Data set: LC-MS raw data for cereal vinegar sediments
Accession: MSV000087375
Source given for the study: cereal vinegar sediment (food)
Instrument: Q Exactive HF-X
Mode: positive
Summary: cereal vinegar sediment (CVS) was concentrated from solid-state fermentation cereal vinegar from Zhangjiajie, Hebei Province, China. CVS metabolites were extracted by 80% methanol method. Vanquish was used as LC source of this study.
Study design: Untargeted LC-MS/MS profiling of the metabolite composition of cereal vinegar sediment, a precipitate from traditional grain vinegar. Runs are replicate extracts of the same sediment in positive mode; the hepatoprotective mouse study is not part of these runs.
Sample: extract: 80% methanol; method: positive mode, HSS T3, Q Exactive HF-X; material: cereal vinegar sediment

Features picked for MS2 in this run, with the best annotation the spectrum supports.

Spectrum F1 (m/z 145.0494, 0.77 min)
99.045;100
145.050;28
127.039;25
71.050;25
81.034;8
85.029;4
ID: The ion is C6H9O4+. Estimated probability 1.00.
Assigned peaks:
- 71.050 C4H7O+
- 81.034 C5H5O+
- 85.029 C4H5O2+
- 99.045 C5H7O2+
- 127.039 C6H7O3+
- 145.050 precursor

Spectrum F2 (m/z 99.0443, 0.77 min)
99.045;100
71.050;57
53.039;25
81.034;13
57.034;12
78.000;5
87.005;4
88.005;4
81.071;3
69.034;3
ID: The ion is C5H7O2+. Estimated probability 1.00.
Assigned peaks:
- 53.039 C4H5+
- 57.034 C3H5O+
- 69.034 C4H5O+
- 71.050 C4H7O+
- 81.034 C5H5O+
- 99.045 precursor
Chance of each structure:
- Levulinic acid, CC(=O)CCC(=O)O as [M+H-H2O]+ 30%
- 2-methylbut-2-enedial, CC(C=O)=CC=O as [M+H]+ 5%
- alpha-Angelica lactone, CC1=CCC(=O)O1 as [M+H]+ 3%
- not listed 62%

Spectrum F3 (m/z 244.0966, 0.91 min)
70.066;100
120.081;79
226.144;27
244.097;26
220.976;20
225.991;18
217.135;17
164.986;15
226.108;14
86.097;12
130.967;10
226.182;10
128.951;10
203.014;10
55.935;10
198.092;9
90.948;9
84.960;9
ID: The ion is C14H14NO3+. Estimated probability 0.94.
Assigned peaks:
- 70.066 C4H8N+
- 120.081 C8H10N+
- 198.092 C13H12NO+
- 244.097 precursor

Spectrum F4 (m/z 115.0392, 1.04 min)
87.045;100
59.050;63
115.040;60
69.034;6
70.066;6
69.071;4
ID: The ion is C5H7O3+. Estimated probability 1.00.
Assigned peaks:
- 59.050 C3H7O+
- 69.034 C4H5O+
- 87.045 C4H7O2+
- 115.040 precursor

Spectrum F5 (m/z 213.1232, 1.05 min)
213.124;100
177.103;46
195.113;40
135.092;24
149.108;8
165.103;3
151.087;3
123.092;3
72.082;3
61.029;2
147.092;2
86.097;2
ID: C10H17N2O3+; most likely C10H16N2O3 as [M+H]+. No structure assigned. Likely class: Diazines. Estimated probability 0.98.
Assigned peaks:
- 61.029 C2H5O2+
- 72.082 C4H10N+
- 86.097 C5H12N+
- 123.092 C7H11N2+
- 135.092 C8H11N2+
- 147.092 C9H11N2+
- 149.108 C9H13N2+
- 151.087 C8H11N2O+
- 165.103 C9H13N2O+
- 177.103 C10H13N2O+
- 195.113 C10H15N2O2+
- 213.124 precursor
Chance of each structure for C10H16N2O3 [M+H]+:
- Cc1cnc(C)c(CC(O)C(O)CO)n1 (in silico) 8%
- 4-(5,6-dimethylpyrazin-2-yl)butane-1,2,3-triol, Cc1ncc(CC(O)C(O)CO)nc1C 7%
- Cc1cnc(CC(O)C(O)CO)c(C)n1 (in silico) 4%
- not listed 81%
